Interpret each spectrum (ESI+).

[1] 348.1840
- (55.055) 14 C4H7+
- (58.995) 25 C2H3S+
- (62.060) 49 C2H8NO+
- (67.054) 51 C5H7+
- (70.065) 18 C4H8N+
- (76.022) 26 C2H6NS+
- (79.054) 25 C6H7+
- (81.070) 66 C6H9+
- (85.011) 18 C4H5S+
- (85.065) 12 C5H9O+
- (86.006) 23 C3H4NS+
- (86.096) 15 C5H12N+
- (86.990) 18 C3H3OS+
- (91.054) 20 C7H7+
- (93.070) 40 C7H9+
- (95.086) 20 C7H11+
- (97.011) 22 C5H5S+
- (102.037) 15 C4H8NS+
- (105.000) 18 C3H5O2S+
- (107.086) 29 C8H11+
- (113.059) 14 C6H9O2+
- (117.070) 13 C9H9+
- (122.027) 100 C3H8NO2S+
- (131.016) 13 C5H7O2S+
- (131.086) 15 C10H11+
- (132.011) 38 C4H6NO2S+
- (133.101) 19 C10H13+
- (135.117) 17 C10H15+
- (148.043) 59 C5H10NO2S+
- (149.132) 25 C11H17+ (C5H13NO5S lost)
- (159.117) 25 C12H15+ (C4H15NO5S lost)
- (177.127) 16 C12H17O+ (C4H13NO4S lost)
- (195.138) 40 C12H19O2+ (C4H11NO3S lost)
- (227.164) 30 C13H23O3+ (C3H7NO2S lost)
- (264.003) 12
- (330.173) 95 C16H28NO4S+ (H2O lost)
Interpretation: Ion formula probably C16H30NO5S+. Estimated probability 0.79. RT 150 s.

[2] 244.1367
- (55.055) 13 C4H7+ (C8H15NO2S lost)
- (56.050) 11 C3H6N+ (C9H16O2S lost)
- (58.995) 17 C2H3S+ (C10H19NO2 lost)
- (67.054) 15 C5H7+ (C7H15NO2S lost)
- (69.070) 8 C5H9+ (C7H13NO2S lost)
- (70.065) 13 C4H8N+ (C8H14O2S lost)
- (72.081) 6 C4H10N+ (C8H12O2S lost)
- (73.011) 6 C3H5S+ (C9H17NO2 lost)
- (79.054) 11 C6H7+ (C6H15NO2S lost)
- (81.070) 19 C6H9+ (C6H13NO2S lost)
- (82.065) 5 C5H8N+ (C7H14O2S lost)
- (83.086) 5 C6H11+ (C6H11NO2S lost)
- (84.044) 7 C4H6NO+ (C8H16OS lost)
- (84.081) 6 C5H10N+ (C7H12O2S lost)
- (85.028) 3 C4H5O2+ (C8H17NS lost)
- (86.006) 49 C3H4NS+ (C9H18O2 lost)
- (86.096) 15 C5H12N+ (C7H10O2S lost)
- (87.026) 13 C4H7S+ (C8H15NO2 lost)
- (92.053) 8 C3H10NS+ (C9H12O2 lost)
- (93.070) 16 C7H9+ (C5H13NO2S lost)
- (95.086) 21 C7H11+ (C5H11NO2S lost)
- (96.081) 3
- (107.086) 3 C8H11+ (C4H11NO2S lost)
- (112.051) 44
- (121.101) 10 C9H13+ (C3H9NO2S lost)
- (123.117) 3
- (130.065) 3
- (132.012) 72 C4H6NO2S+ (C8H16 lost)
- (140.143) 11 C9H18N+ (C3H4O2S lost)
- (155.089) 5 C9H15S+ (C3H7NO2 lost)
- (170.082) 5
- (198.132) 10 C11H20NS+ (CH2O2 lost)
- (201.095) 27 C10H17O2S+ (C2H5N lost)
- (212.110) 3 C11H18NOS+ (CH4O lost)
- (226.180) 17
- (244.137) 100 precursor
Interpretation: Ion formula C12H22NO2S+; adduct and structure open. Estimated probability 0.91. RT 150 s.
Candidates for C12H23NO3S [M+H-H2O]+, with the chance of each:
- CCCCCC(O)C=CCNC(CS)C(=O)O: 9%
- CCCCCCC(O)CC1NC(C(=O)O)CS1 (in silico): 8%
- not listed: 83%

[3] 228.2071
- (55.055) 12 C4H7+ (C8H19N3O lost)
- (56.050) 3
- (57.070) 11 C4H9+ (C8H17N3O lost)
- (67.054) 8 C5H7+ (C7H19N3O lost)
- (69.070) 10 C5H9+ (C7H17N3O lost)
- (70.065) 18 C4H8N+ (C8H18N2O lost)
- (72.081) 100 C4H10N+ (C8H16N2O lost)
- (81.070) 13 C6H9+ (C6H17N3O lost)
- (83.086) 3
- (84.045) 19 C4H6NO+ (C8H20N2 lost)
- (84.081) 9 C5H10N+ (C7H16N2O lost)
- (85.040) 8 C3H5N2O+ (C9H21N lost)
- (86.060) 3
- (86.097) 15 C5H12N+ (C7H14N2O lost)
- (93.070) 3
- (95.085) 13 C7H11+ (C5H15N3O lost)
- (99.055) 7 C4H7N2O+ (C8H19N lost)
- (112.022) 19
- (112.051) 20
- (113.107) 3
- (113.964) 9
- (114.055) 4
- (115.050) 3
- (126.055) 7
- (141.103) 13 C7H13N2O+ (C5H13N lost)
- (156.138) 19 C9H18NO+ (C3H8N2 lost)
- (169.097) 4
- (175.148) 3
- (182.118) 14
- (182.155) 3
- (183.113) 26
- (183.149) 39 C10H19N2O+ (C2H7N lost)
- (184.079) 8
- (210.094) 4
- (210.185) 10
- (211.108) 23
Interpretation: Ion formula C12H26N3O+; adduct and structure open. Estimated probability 0.96. RT 152 s.

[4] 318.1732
- (55.055) 4 C4H7+
- (56.050) 8 C3H6N+
- (58.995) 13 C2H3S+
- (67.054) 12 C5H7+
- (69.070) 6 C5H9+
- (74.006) 4 C2H4NS+
- (76.022) 9 C2H6NS+
- (79.054) 8 C6H7+
- (81.070) 16 C6H9+
- (86.006) 5 C3H4NS+
- (86.990) 5 C3H3OS+
- (87.026) 9 C4H7S+
- (91.054) 5 C7H7+
- (93.070) 8 C7H9+
- (95.086) 9 C7H11+
- (97.011) 13 C5H5S+
- (99.026) 4 C5H7S+
- (105.070) 4 C8H9+
- (107.086) 4 C8H11+
- (119.086) 5 C9H11+ (C6H17NO4S lost)
- (121.101) 8 C9H13+ (C6H15NO4S lost)
- (132.012) 3 C4H6NO2S+ (C11H22O2 lost)
- (135.117) 6 C10H15+ (C5H13NO4S lost)
- (137.042) 5 C8H9S+ (C7H19NO4 lost)
- (145.101) 4 C11H13+ (C4H15NO4S lost)
- (147.117) 4 C11H15+ (C4H13NO4S lost)
- (163.112) 5 C11H15O+ (C4H13NO3S lost)
- (182.154) 17 C11H20NO+ (C4H8O3S lost)
- (214.180) 7 C12H24NO2+ (C3H4O2S lost)
- (223.115) 5 C13H19OS+ (C2H9NO3 lost)
- (240.142) 22 C13H22NOS+ (C2H6O3 lost)
- (258.153) 9 C13H24NO2S+ (C2H4O2 lost)
- (272.168) 8 C14H26NO2S+ (CH2O2 lost)
- (286.147) 17 C14H24NO3S+ (CH4O lost)
- (301.147) 14 C15H25O4S+ (NH3 lost)
- (318.173) 100 precursor
Interpretation: Likely formula C15H27NO4S ([M+H]+, ion C15H28NO4S+). Likely class: Carboxylic acids and derivatives. Estimated probability 0.87. RT 153 s.
Candidates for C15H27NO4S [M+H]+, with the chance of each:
- COC(=O)CCCCCCCCCC1NC(C(=O)O)CS1 (in silico): 19%
- O=C(O)CCCCCCCCCCC1NC(C(=O)O)CS1 (in silico): 3%
- not listed: 78%

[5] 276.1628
- (53.039) 2
- (55.055) 56 C4H7+
- (56.050) 2
- (57.070) 2
- (58.995) 3
- (67.054) 4
- (69.070) 13 C5H9+
- (76.022) 2
- (79.054) 2
- (81.070) 3
- (85.011) 1
- (86.006) 3
- (86.990) 2
- (91.054) 2
- (93.070) 4
- (95.086) 4 C7H11+ (C6H15NO3S lost)
- (97.011) 2
- (97.101) 100 C7H13+ (C6H13NO3S lost)
- (109.101) 3
- (122.027) 2
- (129.127) 26 C8H17O+ (C5H9NO2S lost)
- (132.011) 6 C4H6NO2S+ (C9H20O lost)
- (148.043) 9 C5H10NO2S+ (C8H16O lost)
- (154.122) 2
- (172.133) 1
- (212.111) 3
- (230.121) 2
- (244.137) 7 C12H22NO2S+ (CH4O lost)
- (258.116) 3
- (258.153) 1
- (259.100) 3
- (276.163) 13 precursor
Interpretation: Ion formula C13H26NO3S+; adduct and structure open. Estimated probability 0.98. RT 154 s.

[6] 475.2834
- (55.018) 4 C3H3O+
- (55.055) 9 C4H7+
- (57.070) 20 C4H9+
- (58.995) 19 C2H3S+
- (67.054) 20 C5H7+
- (69.070) 8 C5H9+
- (70.065) 7 C4H8N+
- (72.081) 4 C4H10N+
- (76.022) 69 C2H6NS+
- (79.054) 6 C6H7+
- (81.070) 16 C6H9+
- (83.085) 7 C6H11+
- (86.990) 4 C3H3OS+
- (87.026) 8 C4H7S+
- (91.054) 4 C7H7+
- (93.070) 8 C7H9+
- (95.086) 15 C7H11+
- (97.011) 5 C5H5S+
- (107.086) 7 C8H11+
- (109.101) 10 C8H13+
- (116.017) 32 C4H6NOS+
- (121.101) 4 C9H13+
- (132.011) 4 C4H6NO2S+
- (135.117) 8 C10H15+
- (144.011) 18 C5H6NO2S+
- (151.058) 17 C9H11S+
- (157.105) 7 C9H17S+
- (162.022) 52 C5H8NO3S+
- (169.068) 5 C9H13OS+
- (169.122) 11 C10H17O2+
- (179.049) 100
- (279.232) 22 C18H31O2+ (C5H12N2O4S lost)
- (297.242) 8 C18H33O3+ (C5H10N2O3S lost)
- (299.139) 7
- (311.203) 8 C18H31O2S+ (C5H12N2O4 lost)
- (457.274) 46 C23H41N2O5S+ (H2O lost)
Interpretation: Ion formula probably C23H43N2O6S+. Estimated probability 0.85. RT 158 s.

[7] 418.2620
- (55.018) 7 C3H3O+
- (55.055) 16 C4H7+
- (57.070) 27 C4H9+
- (58.995) 8 C2H3S+
- (67.054) 34 C5H7+
- (69.070) 18 C5H9+
- (76.022) 19 C2H6NS+
- (79.054) 13 C6H7+
- (81.070) 36 C6H9+
- (83.086) 14 C6H11+
- (86.096) 26 C5H12N+
- (87.026) 16 C4H7S+
- (93.070) 15 C7H9+
- (95.086) 28 C7H11+
- (97.101) 7 C7H13+
- (105.001) 9 C3H5O2S+
- (107.086) 13 C8H11+
- (109.101) 21 C8H13+
- (121.101) 10 C9H13+
- (122.027) 92 C3H8NO2S+
- (123.117) 9 C9H15+
- (132.102) 18 C6H14NO2+
- (135.117) 12 C10H15+
- (143.089) 7 C8H15S+
- (150.055) 6 C8H8NO2+
- (151.058) 11 C9H11S+
- (153.127) 10 C10H17O+
- (169.068) 5 C9H13OS+
- (169.122) 30 C10H17O2+
- (196.061) 7 C9H10NO4+
- (233.227) 8 C17H29+ (C4H11NO5S lost)
- (261.221) 8 C18H29O+ (C3H11NO4S lost)
- (279.232) 100 C18H31O2+ (C3H9NO3S lost)
- (297.242) 24 C18H33O3+ (C3H7NO2S lost)
- (311.203) 9 C18H31O2S+ (C3H9NO3 lost)
- (358.113) 5
Interpretation: Likely formula C21H39NO5S ([M+H]+, ion C21H40NO5S+). Estimated probability 0.89. RT 159 s.

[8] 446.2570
- (55.055) 30 C4H7+
- (67.054) 72 C5H7+
- (69.070) 12 C5H9+
- (71.086) 15 C5H11+
- (79.054) 23 C6H7+
- (81.034) 36 C5H5O+
- (81.070) 38 C6H9+
- (83.049) 25 C5H7O+
- (83.086) 24 C6H11+
- (91.054) 17 C7H7+
- (93.070) 25 C7H9+
- (95.049) 26 C6H7O+
- (95.086) 35 C7H11+
- (97.065) 12 C6H9O+
- (97.101) 11 C7H13+
- (105.070) 12 C8H9+
- (107.086) 14 C8H11+
- (109.101) 85 C8H13+
- (111.080) 9 C7H11O+
- (119.086) 18 C9H11+
- (123.080) 12 C8H11O+
- (137.096) 10 C9H13O+
- (139.112) 41 C9H15O+
- (151.075) 19 C9H11O2+
- (151.112) 18 C10H15O+
- (155.107) 83 C9H15O2+
- (173.117) 56 C9H17O3+
- (187.133) 57 C10H19O3+
- (193.123) 41 C12H17O2+
- (225.149) 43 C13H21O3+
- (275.201) 21 C18H27O2+ (C4H13NO4S lost)
- (293.211) 37 C18H29O3+ (C4H11NO3S lost)
- (307.227) 100 C19H31O3+ (C3H9NO3S lost)
- (325.237) 13 C19H33O4+ (C3H7NO2S lost)
- (428.247) 14 C22H38NO5S+ (H2O lost)
- (446.258) 14 precursor
Interpretation: Ion formula probably C22H40NO6S+. Estimated probability 0.88. RT 160 s.

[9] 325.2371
- (55.018) 18
- (55.055) 60 C4H7+
- (67.054) 87 C5H7+
- (69.070) 29 C5H9+
- (71.086) 28 C5H11+
- (79.054) 39 C6H7+
- (81.034) 36 C5H5O+
- (81.070) 69 C6H9+
- (83.049) 42 C5H7O+
- (83.086) 35 C6H11+
- (91.054) 35 C7H7+
- (93.070) 53 C7H9+
- (95.049) 37 C6H7O+
- (95.086) 77 C7H11+
- (97.065) 19 C6H9O+
- (97.101) 18 C7H13+
- (105.070) 28 C8H9+
- (107.086) 29 C8H11+
- (109.101) 51 C8H13+
- (111.044) 26 C6H7O2+
- (119.086) 28 C9H11+
- (121.101) 20 C9H13+
- (123.080) 30 C8H11O+
- (131.085) 19 C10H11+ (C9H22O4 lost)
- (137.096) 17 C9H13O+ (C10H20O3 lost)
- (139.112) 43 C9H15O+ (C10H18O3 lost)
- (151.075) 33
- (151.112) 38 C10H15O+ (C9H18O3 lost)
- (155.107) 75 C9H15O2+ (C10H18O2 lost)
- (165.127) 17 C11H17O+ (C8H16O3 lost)
- (173.117) 21
- (193.123) 19
- (223.132) 17
- (275.200) 45
- (293.211) 65
- (307.227) 100 C19H31O3+ (H2O lost)
Interpretation: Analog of FA 18:3;O; mass difference +30.0106, +CH2O. Formula C19H32O4, [M+H]+. Treat the relationship as a lead only. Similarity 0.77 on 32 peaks. RT 161 s.

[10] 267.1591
- (55.018) 5 C3H3O+
- (55.055) 5 C4H7+
- (57.070) 3
- (67.054) 7 C5H7+
- (69.070) 4
- (79.054) 11 C6H7+ (C9H16O4 lost)
- (81.070) 27 C6H9+ (C9H14O4 lost)
- (83.086) 3
- (85.065) 3
- (91.054) 4
- (93.070) 6 C7H9+ (C8H14O4 lost)
- (95.086) 9 C7H11+ (C8H12O4 lost)
- (105.070) 4
- (107.086) 13 C8H11+ (C7H12O4 lost)
- (109.065) 11 C7H9O+ (C8H14O3 lost)
- (109.101) 3
- (111.044) 11 C6H7O2+ (C9H16O2 lost)
- (119.086) 6 C9H11+ (C6H12O4 lost)
- (121.101) 3
- (125.060) 4 C7H9O2+ (C8H14O2 lost)
- (133.101) 4 C10H13+ (C5H10O4 lost)
- (135.080) 4
- (137.060) 100 C8H9O2+ (C7H14O2 lost)
- (143.085) 4
- (151.075) 3
- (157.101) 3
- (161.096) 3
- (175.148) 5 C13H19+ (C2H4O4 lost)
- (185.133) 5 C14H17+ (CH6O4 lost)
- (203.143) 6 C14H19O+ (CH2O2 + H2O lost)
- (213.128) 5 C15H17O+ (3 H2O lost)
- (221.154) 5 C14H21O2+ (CH2O2 lost)
- (231.139) 5 C15H19O2+ (2 H2O lost)
- (249.149) 38 C15H21O3+ (H2O lost)
- (249.185) 4
- (267.158) 27 precursor
Interpretation: Ion formula C15H23O4+; adduct and structure open. Estimated probability 1.00. RT 165 s.

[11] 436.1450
- (60.045) 20 C2H6NO+
- (70.065) 19 C4H8N+
- (72.081) 13 C4H10N+
- (79.054) 14 C6H7+
- (81.034) 11 C5H5O+
- (84.045) 18 C4H6NO+
- (84.081) 13 C5H10N+
- (85.028) 18 C4H5O2+
- (86.096) 13 C5H12N+
- (96.045) 16 C5H6NO+
- (106.065) 16 C7H8N+
- (107.049) 15 C7H7O+
- (108.044) 14 C6H6NO+
- (112.040) 9 C5H6NO2+
- (122.060) 27 C7H8NO+
- (123.044) 14 C7H7O2+
- (132.044) 14 C8H6NO+
- (133.028) 9 C8H5O2+
- (134.060) 24 C8H8NO+
- (136.040) 38 C7H6NO2+
- (138.055) 11 C7H8NO2+
- (150.055) 55 C8H8NO2+
- (151.039) 58 C8H7O3+
- (160.039) 16 C9H6NO2+
- (168.066) 10 C8H10NO3+
- (178.050) 60 C9H8NO3+
- (179.034) 71 C9H7O4+
- (182.045) 40 C8H8NO4+
- (196.061) 57 C9H10NO4+
- (238.071) 42 C11H12NO5+ (C6H14O7 lost)
- (256.082) 18 C11H14NO6+ (C6H12O6 lost)
- (298.093) 33 C13H16NO7+ (C4H10O5 lost)
- (316.103) 43 C13H18NO8+ (C4H8O4 lost)
- (358.113) 100 C15H20NO9+ (C2H6O3 lost)
- (376.123) 15 C15H22NO10+ (C2H4O2 lost)
- (418.134) 49 C17H24NO11+ (H2O lost)
Interpretation: Ion formula C17H26NO12+; adduct and structure open. Estimated probability 1.00. RT 166 s.

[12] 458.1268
- (58.995) 2
- (67.054) 2
- (70.065) 12 C4H8N+
- (72.081) 8 C4H10N+
- (79.054) 6 C6H7+
- (81.070) 2
- (84.044) 5 C4H6NO+
- (84.081) 6 C5H10N+
- (85.028) 5 C4H5O2+
- (86.097) 12 C5H12N+
- (107.086) 2
- (129.102) 3
- (134.060) 13 C8H8NO+
- (152.070) 2
- (176.071) 2
- (184.073) 5 C10H11NNaO+
- (197.043) 3
- (222.074) 5 C9H13NNaO4+
- (227.053) 6 C8H12NaO6+
- (235.000) 6
- (236.002) 8 C4H7NNaO9+
- (276.085) 10 C12H15NNaO5+ (C5H10O7 lost)
- (277.069) 8 C12H14NaO6+ (C5H11NO6 lost)
- (281.005) 6
- (282.008) 13 C7H8NO11+ (C10H17NaO lost)
- (294.096) 6 C12H17NNaO6+ (C5H8O6 lost)
- (320.075) 9 C15H14NO7+ (C2H11NaO5 lost)
- (336.105) 18 C14H19NNaO7+ (C3H6O5 lost)
- (337.090) 17 C14H18NaO8+ (C3H7NO4 lost)
- (338.086) 6 C13H17NNaO8+ (C4H8O4 lost)
- (354.118) 4 C16H20NO8+ (CH5NaO4 lost)
- (380.095) 63 C15H19NNaO9+ (C2H6O3 lost)
- (396.125) 2
- (398.106) 33 C15H21NNaO10+ (C2H4O2 lost)
- (440.117) 89 C17H23NNaO11+ (H2O lost)
- (458.127) 100 precursor
Interpretation: Likely formula C17H25NO12 ([M+Na]+, ion C17H25NNaO12+). Estimated probability 0.95. RT 166 s.
Candidates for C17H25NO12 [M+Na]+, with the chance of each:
- CC(=O)NC1C(OC(C)=O)CC(O)(C(=O)O)OC1C(O)C(COC(C)=O)OC(C)=O: 11%
- CC(=O)NC1C(OC(C)=O)CC(O)(C(=O)O)OC1C(OC(C)=O)C(O)COC(C)=O: 7%
- CC(=O)NC1C(O)CC(O)(C(=O)O)OC1C(OC(C)=O)C(COC(C)=O)OC(C)=O: 6%
- not listed: 76%

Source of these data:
Organism or sample type: Mus musculus
MS platform: Q Exactive
Preparation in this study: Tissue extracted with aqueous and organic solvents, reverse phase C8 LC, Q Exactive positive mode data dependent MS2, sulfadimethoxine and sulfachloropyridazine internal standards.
Health: healthy
Material: small intestine tissue
Treatment: uninfected control
Setting: ileum
Method: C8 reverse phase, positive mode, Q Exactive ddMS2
Distance from anus: 10 cm
Time: 89 days post infection
Data set: Mice GIMap Small-Intestine Positive
Repository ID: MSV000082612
